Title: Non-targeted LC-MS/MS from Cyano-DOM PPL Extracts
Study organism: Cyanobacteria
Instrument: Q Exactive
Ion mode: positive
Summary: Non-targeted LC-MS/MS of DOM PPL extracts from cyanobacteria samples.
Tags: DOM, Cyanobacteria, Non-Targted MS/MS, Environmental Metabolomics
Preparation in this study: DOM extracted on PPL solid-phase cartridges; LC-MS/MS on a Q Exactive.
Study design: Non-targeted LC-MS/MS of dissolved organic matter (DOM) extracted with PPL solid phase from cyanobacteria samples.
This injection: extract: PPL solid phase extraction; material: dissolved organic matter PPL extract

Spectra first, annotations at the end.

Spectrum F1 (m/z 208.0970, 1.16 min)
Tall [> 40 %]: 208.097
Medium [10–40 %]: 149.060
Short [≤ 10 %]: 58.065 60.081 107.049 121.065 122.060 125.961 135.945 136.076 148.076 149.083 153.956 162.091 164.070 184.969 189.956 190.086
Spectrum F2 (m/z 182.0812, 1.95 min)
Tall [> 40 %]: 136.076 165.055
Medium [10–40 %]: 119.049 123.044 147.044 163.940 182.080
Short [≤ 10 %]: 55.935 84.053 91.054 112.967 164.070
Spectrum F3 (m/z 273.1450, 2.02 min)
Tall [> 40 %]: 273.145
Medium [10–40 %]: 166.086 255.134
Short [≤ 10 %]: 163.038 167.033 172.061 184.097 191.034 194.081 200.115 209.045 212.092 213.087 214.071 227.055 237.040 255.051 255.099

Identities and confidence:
F1 (208.0970): Composition C11H14NO3+; not identified further. Confidence 0.96.
Peak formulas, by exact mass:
- 58.065 C3H8N+ loss of C8H6O3
- 60.081 C3H10N+ loss of C8H4O3
- 107.049 C7H7O+ loss of C4H7NO2
- 121.065 C8H9O+ loss of C3H5NO2
- 122.060 C7H8NO+ loss of C4H6O2
- 136.076 C8H10NO+ loss of C3H4O2
- 148.076 C9H10NO+ loss of C2H4O2
- 149.060 C9H9O2+ loss of C2H5NO
- 162.091 C10H12NO+ loss of CH2O2
- 164.070 C9H10NO2+ loss of C2H4O
- 190.086 C11H12NO2+ loss of H2O
- 208.097 C11H14NO3+ (precursor)
F2 (182.0812): C9H11NO3, seen as [M+H]+. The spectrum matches Tyrosine, C(N)(Cc1ccc(O)cc1)C(=O)O (MSI level 2). Belongs to Organic acids and derivatives / Carboxylic acids and derivatives.
Peak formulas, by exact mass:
- 91.054 C7H7+ loss of C2H5NO3
- 119.049 C8H7O+ loss of CH5NO2
- 123.044 C7H7O2+ loss of C2H5NO
- 136.076 C8H10NO+ loss of CH2O2
- 147.044 C9H7O2+ loss of H2O + NH3
- 165.055 C9H9O3+ loss of NH3
- 182.080 C9H12NO3+ (precursor)
F3 (273.1450): Likely formula C12H20N2O5 ([M+H]+, ion C12H21N2O5+).
Ranked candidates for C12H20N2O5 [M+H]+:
- 0.32 O=C(O)C1C2CCC(O2)C1C(=O)NCCNCCO
- 0.68 none of these
Peak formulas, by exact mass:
- 163.038 C9H7O3+ loss of C3H14N2O2
- 166.086 C9H12NO2+ loss of C3H9NO3
- 172.061 C7H10NO4+ loss of C5H11NO
- 184.097 C9H14NO3+ loss of C3H7NO2
- 194.081 C10H12NO3+ loss of C2H9NO2
- 212.092 C10H14NO4+ loss of C2H7NO
- 213.087 C9H13N2O4+ loss of C3H8O
- 214.071 C9H12NO5+ loss of C3H9N
- 255.134 C12H19N2O4+ loss of H2O
- 273.145 C12H21N2O5+ (precursor)
